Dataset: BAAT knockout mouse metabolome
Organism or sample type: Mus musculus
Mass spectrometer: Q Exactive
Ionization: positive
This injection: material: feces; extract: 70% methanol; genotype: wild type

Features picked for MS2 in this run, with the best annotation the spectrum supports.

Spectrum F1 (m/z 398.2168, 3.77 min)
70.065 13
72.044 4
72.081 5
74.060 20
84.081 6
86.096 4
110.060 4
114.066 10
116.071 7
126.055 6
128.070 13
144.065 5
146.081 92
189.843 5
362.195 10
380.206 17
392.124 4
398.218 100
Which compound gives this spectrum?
Level 4: C20H32NO7+.

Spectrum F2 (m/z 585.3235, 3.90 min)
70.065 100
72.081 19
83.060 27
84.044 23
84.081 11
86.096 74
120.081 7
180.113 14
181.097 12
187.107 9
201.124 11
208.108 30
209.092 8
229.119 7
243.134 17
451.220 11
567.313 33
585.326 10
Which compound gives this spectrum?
Ion C26H45N6O9+, likely [M+H]+ of C26H44N6O9; structure open. Likely class: Polypeptides.
Structure candidates for C26H44N6O9 [M+H]+, most likely first: 15% CC(C)CC(NC(=O)C1CCCN1C(=O)C(N)CCC(N)=O)C(=O)NC(CCC(=O)O)C(=O)NC(C(=O)O)C(C)C (in silico); 85% something else

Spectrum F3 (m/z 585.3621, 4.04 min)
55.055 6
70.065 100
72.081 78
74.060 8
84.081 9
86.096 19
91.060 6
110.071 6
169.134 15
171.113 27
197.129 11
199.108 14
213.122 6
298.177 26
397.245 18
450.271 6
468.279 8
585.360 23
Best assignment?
Ion C27H49N6O8+, likely [M+H]+ of C27H48N6O8; structure open.
Structure candidates for C27H48N6O8 [M+H]+, most likely first: 16% CC(NC(=O)C(NC(=O)C(NC(=O)C1CCCN1C(=O)C(N)C(C)O)C(C)C)C(C)C)C(=O)NC(C(=O)O)C(C)C (in silico); 84% something else

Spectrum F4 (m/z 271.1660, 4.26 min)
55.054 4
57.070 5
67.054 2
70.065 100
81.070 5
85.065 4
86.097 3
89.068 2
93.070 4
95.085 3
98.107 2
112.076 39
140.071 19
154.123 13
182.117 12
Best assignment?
Ion C13H23N2O4+, likely [M+H]+ of C13H22N2O4; structure open. Likely class: Carboxylic acids and derivatives.

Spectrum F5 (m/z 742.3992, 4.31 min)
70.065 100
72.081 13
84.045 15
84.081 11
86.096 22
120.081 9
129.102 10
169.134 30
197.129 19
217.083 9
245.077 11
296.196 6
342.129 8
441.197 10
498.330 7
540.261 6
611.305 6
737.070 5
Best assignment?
Ion C33H56N7O12+, likely [M+H]+ of C33H55N7O12; structure open.

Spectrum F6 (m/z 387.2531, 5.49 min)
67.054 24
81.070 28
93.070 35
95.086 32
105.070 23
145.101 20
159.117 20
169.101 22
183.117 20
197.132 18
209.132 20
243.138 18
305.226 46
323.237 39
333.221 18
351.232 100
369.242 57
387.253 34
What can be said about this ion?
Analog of 3a-7,12-diketo-cholanic-acid (CC(CCC(=O)O)C1CCC2C3C(=O)CC4CC(O)CCC4(C)C3CC(=O)C12C); mass difference -18.0106, -H2O. 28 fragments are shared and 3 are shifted. That gives C24H35O4+. Likely change: water lost: an anhydro form, or an in-source dehydration ion of the same compound. The link is tentative.

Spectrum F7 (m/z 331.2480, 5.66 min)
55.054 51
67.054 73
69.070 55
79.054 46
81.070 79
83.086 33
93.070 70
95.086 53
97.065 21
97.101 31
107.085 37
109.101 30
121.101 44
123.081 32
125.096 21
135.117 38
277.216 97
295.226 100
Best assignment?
Ion C18H35O5+, likely [M+H]+ of C18H34O5; structure open.

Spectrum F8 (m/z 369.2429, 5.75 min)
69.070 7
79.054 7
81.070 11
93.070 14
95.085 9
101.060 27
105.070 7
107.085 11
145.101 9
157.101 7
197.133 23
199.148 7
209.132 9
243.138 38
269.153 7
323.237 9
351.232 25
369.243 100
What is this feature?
Ion formula C24H33O3+; adduct and structure open. Possibly formed in the source.

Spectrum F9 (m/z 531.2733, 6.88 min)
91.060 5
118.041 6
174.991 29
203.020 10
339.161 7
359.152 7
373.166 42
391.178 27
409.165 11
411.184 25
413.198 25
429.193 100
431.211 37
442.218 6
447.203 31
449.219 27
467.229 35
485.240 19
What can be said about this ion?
No confident match or formula.

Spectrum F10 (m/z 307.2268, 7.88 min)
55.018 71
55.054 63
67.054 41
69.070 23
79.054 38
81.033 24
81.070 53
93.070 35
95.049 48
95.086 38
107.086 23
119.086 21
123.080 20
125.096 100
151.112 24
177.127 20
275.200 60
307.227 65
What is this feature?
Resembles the [M+H-H2O]+ spectrum of FA 18:3;O2 (m/z 293.2111); the precursor differs by +CH2. (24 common, 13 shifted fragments) That gives C19H31O3+. Reads as one more CH2 (methylated form or homolog). The formula is firmer than the structure.
